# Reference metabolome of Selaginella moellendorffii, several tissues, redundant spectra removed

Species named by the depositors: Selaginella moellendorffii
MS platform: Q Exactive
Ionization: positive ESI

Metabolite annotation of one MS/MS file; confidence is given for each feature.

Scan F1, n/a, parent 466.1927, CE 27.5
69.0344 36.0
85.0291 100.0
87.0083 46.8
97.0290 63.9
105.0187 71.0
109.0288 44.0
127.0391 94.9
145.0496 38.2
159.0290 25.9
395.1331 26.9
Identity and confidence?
Ion formula probably C19H32NO12+.
Peaks:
  m/z 69.0344 C4H5O+
  m/z 85.0291 C4H5O2+
  m/z 87.0083 C3H3O3+
  m/z 97.0290 C5H5O2+
  m/z 105.0187 C3H5O4+
  m/z 109.0288 C6H5O2+
  m/z 127.0391 C6H7O3+
  m/z 145.0496 C6H9O4+
  m/z 159.0290 C6H7O5+
  m/z 395.1331 C19H23O9+ loss of H9NO3

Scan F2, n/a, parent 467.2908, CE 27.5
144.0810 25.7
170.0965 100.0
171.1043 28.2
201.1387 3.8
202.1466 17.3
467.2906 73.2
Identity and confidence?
Ion formula C28H39N2O4+; adduct and structure open.
Peaks:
  m/z 144.0810 C10H10N+
  m/z 170.0965 C12H12N+
  m/z 171.1043 C12H13N+•
  m/z 202.1466 C13H18N2+•
  m/z 467.2906 C28H39N2O4+ precursor

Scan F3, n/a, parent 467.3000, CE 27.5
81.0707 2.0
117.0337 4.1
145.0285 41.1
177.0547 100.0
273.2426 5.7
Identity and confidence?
Ion formula probably C26H43O7+.
Peaks:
  m/z 117.0337 C8H5O+
  m/z 145.0285 C9H5O2+
  m/z 177.0547 C10H9O3+
  m/z 273.2426 C16H33O3+

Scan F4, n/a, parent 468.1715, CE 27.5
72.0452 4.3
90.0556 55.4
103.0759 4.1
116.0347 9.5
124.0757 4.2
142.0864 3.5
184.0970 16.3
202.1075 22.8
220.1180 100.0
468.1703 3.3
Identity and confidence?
The ion is best explained as C18H30NO13+.
Peaks:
  m/z 72.0452 C3H6NO+
  m/z 90.0556 C3H8NO2+
  m/z 103.0759 C5H11O2+
  m/z 116.0347 C4H6NO3+
  m/z 124.0757 C7H10NO+
  m/z 184.0970 C9H14NO3+
  m/z 202.1075 C9H16NO4+
  m/z 220.1180 C9H18NO5+
  m/z 468.1703 C18H30NO13+ precursor

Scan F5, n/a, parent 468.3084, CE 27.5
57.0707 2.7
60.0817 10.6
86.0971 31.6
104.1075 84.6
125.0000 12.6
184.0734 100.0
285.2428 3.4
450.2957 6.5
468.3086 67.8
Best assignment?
[M+H]+ of LPC 14:0, C22H46NO7P (rule-based lipid annotation).
Peaks:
  m/z 60.0817 C3H10N+
  m/z 86.0971 C5H12N+
  m/z 104.1075 C5H14NO+
  m/z 125.0000 C2H6O4P+
  m/z 184.0734 C5H15NO4P+
  m/z 468.3086 C22H47NO7P+ precursor
